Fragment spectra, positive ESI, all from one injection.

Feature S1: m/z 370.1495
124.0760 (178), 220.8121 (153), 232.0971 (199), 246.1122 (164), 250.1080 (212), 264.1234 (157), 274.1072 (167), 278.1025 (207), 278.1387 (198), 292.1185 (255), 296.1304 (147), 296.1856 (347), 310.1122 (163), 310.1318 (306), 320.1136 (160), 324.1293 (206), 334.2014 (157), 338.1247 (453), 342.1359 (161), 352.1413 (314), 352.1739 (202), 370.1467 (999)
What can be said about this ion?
Ion formula C17H24NO8+; adduct and structure open. Observed at 398 s.
Annotated peaks: 124.0760: C7H10NO+ | 232.0971: C13H14NO3+ | 246.1122: C14H16NO3+ | 250.1080: C13H16NO4+ | 264.1234: C14H18NO4+ | 274.1072: C15H16NO4+ | 278.1025: C14H16NO5+ | 278.1387: C15H20NO4+ | 292.1185: C15H18NO5+ | 320.1136: C16H18NO6+ | 338.1247: C16H20NO7+ | 370.1467: C17H24NO8+ precursor

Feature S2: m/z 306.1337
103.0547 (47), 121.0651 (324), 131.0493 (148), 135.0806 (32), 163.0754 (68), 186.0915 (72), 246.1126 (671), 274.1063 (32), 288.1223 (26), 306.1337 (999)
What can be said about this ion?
Ion formula C16H20NO5+; adduct and structure open. Class: Carboxylic acids and derivatives. Observed at 387 s.
Annotated peaks: 103.0547: C8H7+ | 121.0651: C8H9O+ | 131.0493: C9H7O+ | 135.0806: C9H11O+ | 163.0754: C10H11O2+ | 186.0915: C12H12NO+ | 246.1126: C14H16NO3+ | 306.1337: C16H20NO5+ precursor

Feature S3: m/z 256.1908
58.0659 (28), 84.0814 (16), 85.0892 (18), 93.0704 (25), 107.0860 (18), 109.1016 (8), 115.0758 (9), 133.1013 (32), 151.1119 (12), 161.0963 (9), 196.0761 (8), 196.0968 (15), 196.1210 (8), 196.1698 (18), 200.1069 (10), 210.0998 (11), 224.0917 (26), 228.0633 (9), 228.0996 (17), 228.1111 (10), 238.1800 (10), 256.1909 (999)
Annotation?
Ion formula C14H26NO3+; adduct and structure open. Observed at 392 s.
Annotated peaks: 58.0659: C3H8N+ | 84.0814: C5H10N+ | 93.0704: C7H9+ | 107.0860: C8H11+ | 109.1016: C8H13+ | 115.0758: C6H11O2+ | 133.1013: C10H13+ | 151.1119: C10H15O+ | 161.0963: C11H13O+ | 196.1698: C12H22NO+ | 238.1800: C14H24NO2+ | 256.1909: C14H26NO3+ precursor

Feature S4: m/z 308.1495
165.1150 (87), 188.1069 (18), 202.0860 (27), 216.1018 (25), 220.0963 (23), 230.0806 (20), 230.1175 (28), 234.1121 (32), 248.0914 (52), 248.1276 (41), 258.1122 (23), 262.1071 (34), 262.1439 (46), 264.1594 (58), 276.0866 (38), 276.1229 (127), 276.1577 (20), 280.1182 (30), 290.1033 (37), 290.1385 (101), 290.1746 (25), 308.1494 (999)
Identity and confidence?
Ion formula C16H22NO5+; adduct and structure open. Observed at 379 s.
Annotated peaks: 165.1150: C10H15NO+• | 188.1069: C12H14NO+ | 202.0860: C12H12NO2+ | 216.1018: C13H14NO2+ | 230.1175: C14H16NO2+ | 234.1121: C13H16NO3+ | 248.0914: C13H14NO4+ | 258.1122: C15H16NO3+ | 262.1071: C14H16NO4+ | 262.1439: C15H20NO3+ | 264.1594: C15H22NO3+ | 276.1229: C15H18NO4+ | 280.1182: C14H18NO5+ | 290.1385: C16H20NO4+ | 308.1494: C16H22NO5+ precursor

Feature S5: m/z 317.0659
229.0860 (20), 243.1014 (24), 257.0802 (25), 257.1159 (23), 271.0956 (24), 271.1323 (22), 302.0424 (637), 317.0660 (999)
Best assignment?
Ion formula C16H13O7+; adduct and structure open. Observed at 399 s.
Annotated peaks: 302.0424: C15H10O7+• | 317.0660: C16H13O7+ precursor

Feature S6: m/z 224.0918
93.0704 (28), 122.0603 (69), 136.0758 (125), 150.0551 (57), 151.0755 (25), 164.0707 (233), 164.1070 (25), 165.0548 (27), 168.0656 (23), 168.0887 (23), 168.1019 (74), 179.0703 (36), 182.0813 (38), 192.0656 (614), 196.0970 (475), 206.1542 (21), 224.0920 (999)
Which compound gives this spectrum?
Ion formula C11H14NO4+; adduct and structure open. Observed at 393 s.
Annotated peaks: 93.0704: C7H9+ | 122.0603: C7H8NO+ | 136.0758: C8H10NO+ | 150.0551: C8H8NO2+ | 151.0755: C9H11O2+ | 164.0707: C9H10NO2+ | 165.0548: C9H9O3+ | 168.1019: C9H14NO2+ | 179.0703: C10H11O3+ | 182.0813: C9H12NO3+ | 192.0656: C10H10NO3+ | 196.0970: C10H14NO3+ | 224.0920: C11H14NO4+ precursor

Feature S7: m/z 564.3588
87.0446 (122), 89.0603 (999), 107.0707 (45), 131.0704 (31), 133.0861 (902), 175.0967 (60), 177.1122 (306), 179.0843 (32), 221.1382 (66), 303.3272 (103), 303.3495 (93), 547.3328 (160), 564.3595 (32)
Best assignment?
C24H50O13, [M+NH4]+: dodecaethylene glycol or an isomer (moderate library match). OCCOCCOCCOCCOCCOCCOCCOCCOCCOCCOCCOCCO. (Organic oxygen compounds / Organooxygen compounds). Observed at 370 s.
Annotated peaks: 87.0446: C4H7O2+ | 89.0603: C4H9O2+ | 131.0704: C6H11O3+ | 133.0861: C6H13O3+ | 175.0967: C8H15O4+ | 177.1122: C8H17O4+ | 221.1382: C10H21O5+ | 547.3328: C24H51O13+ | 564.3595: C24H54NO13+ precursor

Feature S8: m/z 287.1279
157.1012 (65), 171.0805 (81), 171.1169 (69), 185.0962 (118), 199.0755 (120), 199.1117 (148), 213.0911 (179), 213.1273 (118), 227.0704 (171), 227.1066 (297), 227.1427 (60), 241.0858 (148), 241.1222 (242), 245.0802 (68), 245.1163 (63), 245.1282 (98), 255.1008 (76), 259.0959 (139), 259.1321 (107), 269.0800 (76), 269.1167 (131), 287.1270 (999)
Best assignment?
Ion formula C17H19O4+; adduct and structure open. Observed at 406 s.
Annotated peaks: 157.1012: C12H13+ | 171.0805: C12H11O+ | 171.1169: C13H15+ | 185.0962: C13H13O+ | 199.0755: C13H11O2+ | 199.1117: C14H15O+ | 213.0911: C14H13O2+ | 213.1273: C15H17O+ | 227.0704: C14H11O3+ | 227.1066: C15H15O2+ | 241.0858: C15H13O3+ | 241.1222: C16H17O2+ | 287.1270: C17H19O4+ precursor

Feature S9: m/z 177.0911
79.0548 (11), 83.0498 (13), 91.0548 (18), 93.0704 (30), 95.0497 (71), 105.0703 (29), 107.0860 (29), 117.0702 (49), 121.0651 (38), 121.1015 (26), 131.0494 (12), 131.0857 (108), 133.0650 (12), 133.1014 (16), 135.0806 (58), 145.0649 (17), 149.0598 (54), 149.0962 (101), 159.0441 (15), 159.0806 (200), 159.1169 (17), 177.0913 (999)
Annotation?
Ion formula C11H13O2+; adduct and structure open. Observed at 389 s.
Annotated peaks: 79.0548: C6H7+ | 83.0498: C5H7O+ | 91.0548: C7H7+ | 93.0704: C7H9+ | 95.0497: C6H7O+ | 105.0703: C8H9+ | 107.0860: C8H11+ | 117.0702: C9H9+ | 121.0651: C8H9O+ | 121.1015: C9H13+ | 131.0494: C9H7O+ | 131.0857: C10H11+ | 133.0650: C9H9O+ | 133.1014: C10H13+ | 135.0806: C9H11O+ | 145.0649: C10H9O+ | 149.0598: C9H9O2+ | 149.0962: C10H13O+ | 159.0806: C11H11O+ | 177.0913: C11H13O2+ precursor

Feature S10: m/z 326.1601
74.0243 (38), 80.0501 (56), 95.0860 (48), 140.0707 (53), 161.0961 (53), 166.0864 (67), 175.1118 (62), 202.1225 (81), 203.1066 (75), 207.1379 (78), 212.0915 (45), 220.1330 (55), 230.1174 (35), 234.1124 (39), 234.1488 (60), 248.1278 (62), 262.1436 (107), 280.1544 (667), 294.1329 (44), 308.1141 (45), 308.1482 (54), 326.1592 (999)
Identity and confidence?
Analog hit: 3-Pyrrolidineacetic acid, 2-carboxy-4-[(1Z,3E,5R)-5-carboxy-1-methyl-1,3-hexadien-1-yl]-, (2S,3S,4S)- | CC(=CC=CC(C)C(=O)O)C1CNC(C(=O)O)C1CC(=O)O | [M+H]+ | delta +14.0157 | +CH2. Likely C16H23NO6, observed as [M+H]+. Treat the relationship as a lead only. Observed at 360 s.
Annotated peaks: 80.0501: C5H6N+ | 95.0860: C7H11+ | 140.0707: C7H10NO2+ | 161.0961: C11H13O+ | 166.0864: C9H12NO2+ | 175.1118: C12H15O+ | 202.1225: C13H16NO+ | 203.1066: C13H15O2+ | 207.1379: C13H19O2+ | 212.0915: C10H14NO4+ | 220.1330: C13H18NO2+ | 230.1174: C14H16NO2+ | 234.1488: C14H20NO2+ | 248.1278: C14H18NO3+ | 262.1436: C15H20NO3+ | 280.1544: C15H22NO4+ | 326.1592: C16H24NO6+ precursor

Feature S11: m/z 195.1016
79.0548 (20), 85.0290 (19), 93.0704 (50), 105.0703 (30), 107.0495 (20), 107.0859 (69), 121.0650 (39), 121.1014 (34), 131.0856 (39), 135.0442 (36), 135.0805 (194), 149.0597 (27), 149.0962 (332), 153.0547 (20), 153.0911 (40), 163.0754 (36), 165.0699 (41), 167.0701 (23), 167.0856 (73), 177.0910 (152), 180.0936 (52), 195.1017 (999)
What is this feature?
Ion formula C11H15O3+; adduct and structure open. Observed at 383 s.
Annotated peaks: 79.0548: C6H7+ | 85.0290: C4H5O2+ | 93.0704: C7H9+ | 105.0703: C8H9+ | 107.0495: C7H7O+ | 107.0859: C8H11+ | 121.0650: C8H9O+ | 121.1014: C9H13+ | 131.0856: C10H11+ | 135.0442: C8H7O2+ | 135.0805: C9H11O+ | 149.0597: C9H9O2+ | 149.0962: C10H13O+ | 153.0547: C8H9O3+ | 153.0911: C9H13O2+ | 163.0754: C10H11O2+ | 167.0701: C9H11O3+ | 177.0910: C11H13O2+ | 195.1017: C11H15O3+ precursor

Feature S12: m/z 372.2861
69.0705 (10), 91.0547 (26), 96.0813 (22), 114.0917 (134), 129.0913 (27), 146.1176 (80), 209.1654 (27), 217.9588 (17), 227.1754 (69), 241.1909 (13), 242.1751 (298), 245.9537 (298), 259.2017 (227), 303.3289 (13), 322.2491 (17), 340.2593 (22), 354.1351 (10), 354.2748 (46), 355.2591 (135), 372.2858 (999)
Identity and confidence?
Ion C19H38N3O4+, likely [M+H]+ of C19H37N3O4; structure open. Observed at 363 s.
Ranked candidates for C19H37N3O4 [M+H]+: COC(=O)CCCCCNC(=O)CCCCCNC(=O)CCCCCN (in silico) (0.21) | something else (0.79)
Annotated peaks: 91.0547: C7H7+ | 96.0813: C6H10N+ | 114.0917: C6H12NO+ | 129.0913: C7H13O2+ | 146.1176: C7H16NO2+ | 209.1654: C12H21N2O+ | 227.1754: C12H23N2O2+ | 241.1909: C13H25N2O2+ | 242.1751: C13H24NO3+ | 259.2017: C13H27N2O3+ | 322.2491: C18H32N3O2+ | 355.2591: C19H35N2O4+ | 372.2858: C19H38N3O4+ precursor

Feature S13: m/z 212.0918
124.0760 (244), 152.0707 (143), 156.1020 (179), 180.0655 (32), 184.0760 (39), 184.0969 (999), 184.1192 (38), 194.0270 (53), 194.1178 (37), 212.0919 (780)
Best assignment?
Ion formula C10H14NO4+; adduct and structure open. Observed at 397 s.
Annotated peaks: 124.0760: C7H10NO+ | 152.0707: C8H10NO2+ | 156.1020: C8H14NO2+ | 184.0969: C9H14NO3+ | 212.0919: C10H14NO4+ precursor

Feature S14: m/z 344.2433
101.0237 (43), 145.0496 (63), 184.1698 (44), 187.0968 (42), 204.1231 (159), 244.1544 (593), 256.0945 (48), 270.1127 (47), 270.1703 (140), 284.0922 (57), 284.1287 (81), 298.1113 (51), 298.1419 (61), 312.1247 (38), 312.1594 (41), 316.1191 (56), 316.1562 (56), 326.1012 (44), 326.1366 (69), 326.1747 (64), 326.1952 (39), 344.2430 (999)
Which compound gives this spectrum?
Ion C18H34NO5+, likely [M+H]+ of C18H33NO5; structure open. Observed at 384 s.
Annotated peaks: 101.0237: C4H5O3+ | 145.0496: C6H9O4+ | 184.1698: C11H22NO+ | 187.0968: C9H15O4+ | 204.1231: C9H18NO4+ | 244.1544: C12H22NO4+ | 270.1703: C14H24NO4+ | 344.2430: C18H34NO5+ precursor

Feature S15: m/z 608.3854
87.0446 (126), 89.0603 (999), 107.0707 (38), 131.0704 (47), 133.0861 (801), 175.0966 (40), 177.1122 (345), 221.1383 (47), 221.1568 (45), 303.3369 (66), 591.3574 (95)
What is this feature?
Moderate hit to HO-PEG13-OH, OCCOCCOCCOCCOCCOCCOCCOCCOCCOCCOCCOCCOCCO; C26H54O14 as [M+NH4]+. The formula is firmer than the structure. Observed at 378 s.
Annotated peaks: 87.0446: C4H7O2+ | 89.0603: C4H9O2+ | 133.0861: C6H13O3+ | 177.1122: C8H17O4+ | 221.1383: C10H21O5+

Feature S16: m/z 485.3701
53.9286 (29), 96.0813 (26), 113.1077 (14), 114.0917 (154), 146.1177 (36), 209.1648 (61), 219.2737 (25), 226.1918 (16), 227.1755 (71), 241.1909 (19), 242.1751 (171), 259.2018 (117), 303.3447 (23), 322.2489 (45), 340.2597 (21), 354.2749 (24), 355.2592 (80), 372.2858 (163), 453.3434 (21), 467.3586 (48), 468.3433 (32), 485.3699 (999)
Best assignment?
Ion C25H49N4O5+, likely [M+H]+ of C25H48N4O5; structure open. Class: Carboxylic acids and derivatives. Observed at 388 s.
Ranked candidates for C25H48N4O5 [M+H]+: COC(=O)CCCCCNC(=O)CCCCCNC(=O)CCCCCNC(=O)CCCCCN (in silico) (0.21) | something else (0.79)
Annotated peaks: 96.0813: C6H10N+ | 113.1077: C6H13N2+ | 114.0917: C6H12NO+ | 146.1177: C7H16NO2+ | 209.1648: C12H21N2O+ | 226.1918: C12H24N3O+ | 227.1755: C12H23N2O2+ | 241.1909: C13H25N2O2+ | 242.1751: C13H24NO3+ | 259.2018: C13H27N2O3+ | 322.2489: C18H32N3O2+ | 340.2597: C18H34N3O3+ | 355.2592: C19H35N2O4+ | 372.2858: C19H38N3O4+ | 453.3434: C24H45N4O4+ | 468.3433: C25H46N3O5+ | 485.3699: C25H49N4O5+ precursor

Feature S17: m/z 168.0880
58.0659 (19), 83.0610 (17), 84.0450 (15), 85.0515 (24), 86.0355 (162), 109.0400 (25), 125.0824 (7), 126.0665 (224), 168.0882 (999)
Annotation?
Ion C6H10N5O+, likely [M+H]+ of C6H9N5O; structure open. Class: Triazines. Observed at 371 s.
Ranked candidates for C6H9N5O [M+H]+: n-cyclopropylammeline, Nc1nc(O)nc(NC2CC2)n1 (0.43) | 6-amino-4-(prop-2-enylamino)-1H-1,3,5-triazin-2-one, C=CCNc1nc(N)[nH]c(=O)n1 (0.06) | something else (0.51)
Annotated peaks: 58.0659: C3H8N+ | 83.0610: C4H7N2+ | 84.0450: C4H6NO+ | 109.0400: C5H5N2O+ | 126.0665: C5H8N3O+ | 168.0882: C6H10N5O+ precursor

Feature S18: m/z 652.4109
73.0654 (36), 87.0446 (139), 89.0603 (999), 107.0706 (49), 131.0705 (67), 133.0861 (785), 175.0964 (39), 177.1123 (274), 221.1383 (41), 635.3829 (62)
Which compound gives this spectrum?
C28H58O15, [M+NH4]+: HO-PEG14-OH or an isomer (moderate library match). OCCOCCOCCOCCOCCOCCOCCOCCOCCOCCOCCOCCOCCOCCO. Observed at 386 s.
Annotated peaks: 73.0654: C4H9O+ | 87.0446: C4H7O2+ | 89.0603: C4H9O2+ | 131.0705: C6H11O3+ | 133.0861: C6H13O3+ | 175.0964: C8H15O4+ | 177.1123: C8H17O4+ | 221.1383: C10H21O5+

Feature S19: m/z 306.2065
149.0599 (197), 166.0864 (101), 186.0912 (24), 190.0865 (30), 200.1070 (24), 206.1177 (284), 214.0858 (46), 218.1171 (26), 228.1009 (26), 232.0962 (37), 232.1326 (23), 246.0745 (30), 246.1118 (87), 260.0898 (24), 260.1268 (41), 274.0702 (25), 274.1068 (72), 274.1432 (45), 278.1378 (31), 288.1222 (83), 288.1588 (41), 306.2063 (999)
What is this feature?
Ion C18H28NO3+, likely [M+H]+ of C18H27NO3; structure open. Observed at 392 s.
Ranked candidates for C18H27NO3 [M+H]+: CC1(C)CC(O)CC(C)(C)N1CCOC(=O)c1ccccc1 (in silico) (0.13) | something else (0.87)
Annotated peaks: 149.0599: C9H9O2+ | 166.0864: C9H12NO2+ | 190.0865: C11H12NO2+ | 206.1177: C12H16NO2+ | 306.2063: C18H28NO3+ precursor

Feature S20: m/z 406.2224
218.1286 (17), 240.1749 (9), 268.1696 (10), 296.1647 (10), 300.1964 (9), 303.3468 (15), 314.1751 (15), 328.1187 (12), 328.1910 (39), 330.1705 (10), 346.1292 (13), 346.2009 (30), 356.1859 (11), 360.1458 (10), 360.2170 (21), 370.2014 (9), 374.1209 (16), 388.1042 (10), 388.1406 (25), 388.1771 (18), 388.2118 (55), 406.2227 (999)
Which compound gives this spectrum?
Ion C22H32NO6+, likely [M+H]+ of C22H31NO6; structure open. Observed at 381 s.
Annotated peaks: 240.1749: C17H22N+ | 268.1696: C18H22NO+ | 296.1647: C19H22NO2+ | 300.1964: C19H26NO2+ | 314.1751: C19H24NO3+ | 328.1910: C20H26NO3+ | 330.1705: C19H24NO4+ | 356.1859: C21H26NO4+ | 360.2170: C21H30NO4+ | 370.2014: C22H28NO4+ | 388.2118: C22H30NO5+ | 406.2227: C22H32NO6+ precursor

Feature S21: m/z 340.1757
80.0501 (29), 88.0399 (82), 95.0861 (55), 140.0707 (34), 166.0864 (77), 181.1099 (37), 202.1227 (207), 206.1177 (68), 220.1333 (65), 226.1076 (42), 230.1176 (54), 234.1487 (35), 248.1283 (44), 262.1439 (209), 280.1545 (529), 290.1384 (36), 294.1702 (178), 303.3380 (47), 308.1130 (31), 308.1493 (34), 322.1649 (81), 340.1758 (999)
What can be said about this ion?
Ion C17H26NO6+, likely [M+H]+ of C17H25NO6; structure open. Observed at 377 s.
Annotated peaks: 80.0501: C5H6N+ | 88.0399: C3H6NO2+ | 95.0861: C7H11+ | 140.0707: C7H10NO2+ | 166.0864: C9H12NO2+ | 202.1227: C13H16NO+ | 206.1177: C12H16NO2+ | 220.1333: C13H18NO2+ | 226.1076: C11H16NO4+ | 230.1176: C14H16NO2+ | 234.1487: C14H20NO2+ | 248.1283: C14H18NO3+ | 262.1439: C15H20NO3+ | 280.1545: C15H22NO4+ | 294.1702: C16H24NO4+ | 308.1493: C16H22NO5+ | 322.1649: C17H24NO5+ | 340.1758: C17H26NO6+ precursor

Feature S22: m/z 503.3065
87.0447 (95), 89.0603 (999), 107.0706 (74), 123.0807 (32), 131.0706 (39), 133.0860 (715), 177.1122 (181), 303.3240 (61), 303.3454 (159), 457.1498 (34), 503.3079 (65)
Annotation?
Tentative: undecaethylene glycol (C22H46O12, [M+H]+), OCCOCCOCCOCCOCCOCCOCCOCCOCCOCCOCCO, or a close isomer. Compound class: Organic oxygen compounds > Organooxygen compounds. Observed at 361 s.
Annotated peaks: 87.0447: C4H7O2+ | 89.0603: C4H9O2+ | 107.0706: C4H11O3+ | 131.0706: C6H11O3+ | 133.0860: C6H13O3+ | 177.1122: C8H17O4+ | 503.3079: C22H47O12+ precursor

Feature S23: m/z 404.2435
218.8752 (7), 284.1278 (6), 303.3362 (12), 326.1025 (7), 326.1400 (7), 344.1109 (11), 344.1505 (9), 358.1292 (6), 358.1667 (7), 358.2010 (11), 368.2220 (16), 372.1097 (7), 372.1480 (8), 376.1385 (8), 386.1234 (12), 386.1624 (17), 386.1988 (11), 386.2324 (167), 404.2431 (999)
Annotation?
Ion C23H34NO5+, likely [M+H]+ of C23H33NO5; structure open. Observed at 398 s.
Annotated peaks: 368.2220: C23H30NO3+ | 386.2324: C23H32NO4+ | 404.2431: C23H34NO5+ precursor

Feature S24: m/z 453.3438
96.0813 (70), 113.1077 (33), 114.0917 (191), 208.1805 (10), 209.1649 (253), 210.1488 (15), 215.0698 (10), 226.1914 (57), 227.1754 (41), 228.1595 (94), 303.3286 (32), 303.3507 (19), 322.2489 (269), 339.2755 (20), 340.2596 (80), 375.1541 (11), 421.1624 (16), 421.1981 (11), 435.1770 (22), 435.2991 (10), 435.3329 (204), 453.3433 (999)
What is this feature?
Ion formula C24H45N4O4+; adduct and structure open. Class: Lactams. Observed at 392 s.
Annotated peaks: 96.0813: C6H10N+ | 113.1077: C6H13N2+ | 114.0917: C6H12NO+ | 209.1649: C12H21N2O+ | 210.1488: C12H20NO2+ | 226.1914: C12H24N3O+ | 227.1754: C12H23N2O2+ | 228.1595: C12H22NO3+ | 322.2489: C18H32N3O2+ | 339.2755: C18H35N4O2+ | 340.2596: C18H34N3O3+ | 435.3329: C24H43N4O3+ | 453.3433: C24H45N4O4+ precursor

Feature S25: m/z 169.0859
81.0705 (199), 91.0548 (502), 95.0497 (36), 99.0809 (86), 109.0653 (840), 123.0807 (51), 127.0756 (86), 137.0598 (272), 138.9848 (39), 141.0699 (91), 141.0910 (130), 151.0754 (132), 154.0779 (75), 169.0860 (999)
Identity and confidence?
Ion formula C9H13O3+; adduct and structure open. Observed at 409 s.
Annotated peaks: 81.0705: C6H9+ | 91.0548: C7H7+ | 95.0497: C6H7O+ | 99.0809: C6H11O+ | 109.0653: C7H9O+ | 123.0807: C8H11O+ | 127.0756: C7H11O2+ | 137.0598: C8H9O2+ | 141.0910: C8H13O2+ | 151.0754: C9H11O2+ | 169.0860: C9H13O3+ precursor

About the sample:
Listed for the study as a whole: Synechococcus, environmental samples
Mass spectrometer: Orbitrap QExactive HF
Preparation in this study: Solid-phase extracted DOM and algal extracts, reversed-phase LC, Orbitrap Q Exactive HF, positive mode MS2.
Material: mixture of algal extract and marine DOM
Dataset: DOM Interlab-LCMS 2021 - lab15
Keywords: DOM, Interlab Study
Repository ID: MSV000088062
